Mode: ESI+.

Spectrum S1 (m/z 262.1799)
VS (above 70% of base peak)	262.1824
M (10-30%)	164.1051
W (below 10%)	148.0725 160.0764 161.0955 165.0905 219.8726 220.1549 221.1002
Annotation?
Unassigned. Observed at 12.0 min.

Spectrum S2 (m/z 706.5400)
VS (above 70% of base peak)	184.0728 [C5H15NO4P+]
S (30-70%)	706.5402 [precursor]
W (below 10%)	124.9989 185.0761 579.9813 704.4708 704.4913 704.5832
Which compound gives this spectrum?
phosphatidylcholine; PC 30:0; C38H76NO8P; [M+H]+. Sum composition; the individual chains are not resolved. Observed at 12.7 min.

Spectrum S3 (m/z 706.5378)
VS (above 70% of base peak)	184.0729 [C5H15NO4P+] 706.5377 [precursor]
W (below 10%)	124.9970 185.0761 704.4774 704.9835
Identity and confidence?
Lipid: PC 30:0 (C38H76NO8P, [M+H]+). Observed at 12.8 min.

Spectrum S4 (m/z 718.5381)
VS (above 70% of base peak)	577.5201
S (30-70%)	578.5236 718.5383 [precursor]
W (below 10%)	164.0095 [C4H7NO4P+] 239.2406 249.1081 266.2534 282.2758 311.2629 313.2722 339.2862 368.1812 493.9983 578.4588 579.5262 676.2094 715.3247 715.4538 715.5109 715.5515 715.6211 715.8859
Identity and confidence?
Level 3: PE 34:1 | C39H76NO8P | [M+H]+. Observed at 13.7 min.

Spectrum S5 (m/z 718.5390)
VS (above 70% of base peak)	577.5196
S (30-70%)	578.5250
M (10-30%)	589.4733 [C37H66O3P+] 718.5364 [precursor]
W (below 10%)	80.9490 82.9444 97.1034 124.1205 135.1187 165.1669 239.2425 266.2622 308.2988 339.2941 552.5106 [C38H66NO+] 577.3359 578.3894 579.9699 653.0598 672.4588 678.8981 704.9278
Annotation?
Lipid: PE 34:1 (C39H76NO8P, [M+H]+). Observed at 13.7 min.

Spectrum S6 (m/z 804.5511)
VS (above 70% of base peak)	804.5505 [precursor]
S (30-70%)	184.0732
M (10-30%)	146.9801 621.4868 [C41H65O4+] 622.4913 745.4756 [C41H71NaO8P+ loss of C3H9N]
W (below 10%)	86.0961 [C5H12N+] 125.0004 185.0759 313.2757 599.5039 [C42H65NO+•] 600.5047 [C33H72NNaO4P+] 623.4985 746.4819 747.4865
Best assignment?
Ion formula C44H80NNaO8P+; adduct and structure open. Class: Glycerophospholipids. Estimated probability 0.98. Observed at 11.7 min.

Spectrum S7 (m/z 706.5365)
VS (above 70% of base peak)	184.0732 [C5H15NO4P+]
S (30-70%)	706.5355 [precursor]
W (below 10%)	125.0000 185.0762 704.5197 704.9808
Which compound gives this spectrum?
phosphatidylcholine; PC 30:0; C38H76NO8P; [M+H]+. Observed at 12.7 min.

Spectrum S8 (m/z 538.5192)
VS (above 70% of base peak)	264.2685 [C18H34N+] 520.5090
M (10-30%)	265.2725 282.2777 [C18H36NO+] 521.5131
W (below 10%)	236.2370 252.2702 253.2695 256.2613 266.2740 283.2849 490.4955 502.4991 503.5065 522.5199
Identity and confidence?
Head-group and chain ions give ceramide: Cer 18:1;O2/16:0, C34H67NO3, [M+H]+. Observed at 12.4 min.

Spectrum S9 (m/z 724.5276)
VS (above 70% of base peak)	361.2728 [C23H37O3+] 724.5269 [precursor]
S (30-70%)	146.9805 364.2611 583.5092
M (10-30%)	266.2863 279.2673 [C19H35O+] 362.2769 484.2803 [C25H43NO6P+] 523.4717 [C33H63O4+] 545.4542 [C35H61O4+] 669.4443
W (below 10%)	86.0965 [C5H12N+] 119.0838 123.1173 [C9H15+] 129.0536 [C6H9O3+] 184.0734 [C5H15NO4P+] 203.1797 267.2848 524.4788 [C36H62NO+] 584.5126 670.4507
Best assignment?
Ion formula C41H75NO7P+; adduct and structure open. Estimated probability 0.99. Observed at 11.7 min.

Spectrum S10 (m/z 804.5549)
VS (above 70% of base peak)	184.0725 [C5H15NO4P+]
M (10-30%)	804.5540 [precursor]
W (below 10%)	125.0015 146.9795 185.0777 599.5106 621.4849 622.4873 745.4879
Which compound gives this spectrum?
[M+H]+ of PC 38:7, C46H78NO8P. Estimated probability 0.94. Observed at 12.2 min.

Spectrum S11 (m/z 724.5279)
VS (above 70% of base peak)	361.2742 [C26H35N+•] 724.5280 [precursor]
S (30-70%)	364.2610
M (10-30%)	203.1784 [C15H23+] 266.2839 [C18H36N+] 279.2679 [C19H35O+] 362.2761 583.5081 [C39H67O3+] 584.5101
W (below 10%)	93.0705 119.0849 [C9H11+] 121.0995 129.0531 135.1169 [C10H15+] 146.9809 171.1148 184.0730 [C5H15NO4P+] 365.2635 484.2837 523.4733 545.4484 669.4418
What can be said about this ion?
Ion formula C41H75NO7P+; adduct and structure open. Class: Glycerophospholipids. Estimated probability 0.99. Observed at 11.7 min.

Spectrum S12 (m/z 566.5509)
VS (above 70% of base peak)	264.2684 [C18H34N+] 548.5401 [C36H70NO2+ loss of H2O]
M (10-30%)	252.2695 265.2714 282.2772 [C18H36NO+] 549.5444
W (below 10%)	253.2716 283.2859 530.5338 550.5408
What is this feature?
ceramide; Cer 18:1;O2/18:0; C36H71NO3; [M+H]+. Double-bond positions are not determined. Observed at 13.4 min.

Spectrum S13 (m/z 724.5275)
VS (above 70% of base peak)	361.2737 [C23H37O3+] 724.5275 [precursor]
S (30-70%)	364.2596 [C18H39NO4P+] 583.5092
M (10-30%)	146.9816 266.2821 [C18H36N+] 362.2779 484.2841 584.5142
W (below 10%)	119.0852 [C9H11+] 133.1004 [C10H13+] 171.1145 184.0728 [C5H15NO4P+] 203.1778 [C15H23+] 269.2288 279.2662 [C19H35O+] 330.2802 365.2641 523.4718 [C33H63O4+] 545.4507 580.5368 669.4474
Best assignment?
Ion formula C41H75NO7P+; adduct and structure open. Estimated probability 1.00. Observed at 11.7 min.

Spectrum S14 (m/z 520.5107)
VS (above 70% of base peak)	264.2680 [C18H34N+] 520.5062 [precursor]
M (10-30%)	252.2695 265.2750 282.2762
W (below 10%)	93.0693 95.0837 123.1154 138.9101 184.2151 256.2629 [C16H34NO+] 260.9257 283.2806 329.1599 358.8210 406.7520 448.2896 502.4564 502.5015 503.4503 517.3306 517.3771
What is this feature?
Formula only (level 4): ion C34H66NO2+; adduct uncertain. May be an in-source fragment of S8. Observed at 12.4 min.

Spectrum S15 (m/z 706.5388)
VS (above 70% of base peak)	184.0732 [C5H15NO4P+]
S (30-70%)	706.5382 [precursor]
W (below 10%)	124.9988 185.0765 704.5219
Identity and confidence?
phosphatidylcholine; PC 30:0; C38H76NO8P; [M+H]+. Observed at 11.6 min.

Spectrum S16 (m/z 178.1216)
VS (above 70% of base peak)	178.1222 [precursor]
S (30-70%)	119.0483 [C8H7O+ loss of C3H9N]
M (10-30%)	91.0547 [C7H7+ loss of C4H9NO] 135.9252
W (below 10%)	96.0713 171.9429
What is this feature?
Ion formula C11H16NO+; adduct and structure open. Estimated probability 0.99. Observed at 12.6 min.

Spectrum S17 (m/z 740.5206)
VS (above 70% of base peak)	740.5162 [precursor]
S (30-70%)	599.5035
M (10-30%)	120.9665 164.0066 577.5179 [C37H69O4+] 600.4981 [C38H66NO4+] 603.5320 [C39H71O4+] 697.4689 698.4700
W (below 10%)	135.1159 [C10H15+] 163.9837 182.0949 [C13H12N+] 217.1180 261.0743 [C14H13O5+] 358.8344 415.2250 439.7890 578.5192 603.5835 604.7931 633.7449 738.5272
Annotation?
PE 36:4, C41H74NO8P, [M+H]+; phosphatidylethanolamine by its class-specific fragments. Observed at 13.9 min.

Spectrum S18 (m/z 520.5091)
VS (above 70% of base peak)	264.2689
S (30-70%)	520.5115 [precursor]
M (10-30%)	252.2659 265.2719 282.2781 [C18H36NO+]
W (below 10%)	125.0666 236.2353 253.2736 283.2752 490.4955 502.5087 517.3381
Best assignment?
Level 4: C34H66NO2+. Observed at 12.4 min.

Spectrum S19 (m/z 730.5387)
VS (above 70% of base peak)	184.0725 [C5H15NO4P+]
M (10-30%)	728.5184 730.5391 [precursor]
W (below 10%)	146.9810 185.0761 523.4710 545.4571 669.4521
Which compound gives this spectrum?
C40H77NO8P+; most likely C40H76NO8P as [M+H]+. No structure assigned. Estimated probability 0.98. Observed at 11.6 min.

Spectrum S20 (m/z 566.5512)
VS (above 70% of base peak)	264.2683 [C18H34N+] 548.5412
M (10-30%)	252.2687 265.2726 282.2805 549.5423
W (below 10%)	253.2694 266.2750 283.2818 530.5300 548.4655 550.5471
What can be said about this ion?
C36H71NO3, seen as [M+H]+: Cer 18:1;O2/18:0. Observed at 13.4 min.

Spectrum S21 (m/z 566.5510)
VS (above 70% of base peak)	264.2693 548.5394 [C36H70NO2+ loss of H2O]
M (10-30%)	265.2710 282.2791 [C18H36NO+] 549.5412
W (below 10%)	252.2689 530.5291 550.5320
Best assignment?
Cer 18:1;O2/18:0, C36H71NO3, [M+H]+; ceramide by its class-specific fragments. Observed at 13.5 min.

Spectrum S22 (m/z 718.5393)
VS (above 70% of base peak)	577.5176 [C37H69O4+]
S (30-70%)	578.5247 [C33H73NO4P+]
M (10-30%)	718.5400 [precursor]
W (below 10%)	97.1019 123.1166 135.1174 184.0742 [C12H10NO+] 226.9554 239.2336 240.2409 270.9778 308.2940 [C20H38NO+] 339.2900 378.8193 502.0148 508.0826 577.4126 577.4447 579.5272 580.5256 706.6653 715.4977
What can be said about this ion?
Ion formula C39H77NO8P+; adduct and structure open. Class: Glycerophospholipids. Estimated probability 1.00. Observed at 14.6 min.

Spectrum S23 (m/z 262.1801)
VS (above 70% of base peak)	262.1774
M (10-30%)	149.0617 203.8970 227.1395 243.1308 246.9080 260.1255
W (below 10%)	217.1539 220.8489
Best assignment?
Unassigned. Observed at 11.9 min.

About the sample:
Organism: Mus musculus
Acquired on: Bruker impact HD (Q-TOF)
Study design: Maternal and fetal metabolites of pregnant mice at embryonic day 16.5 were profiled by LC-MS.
Time: embryonic day 16.5
Project: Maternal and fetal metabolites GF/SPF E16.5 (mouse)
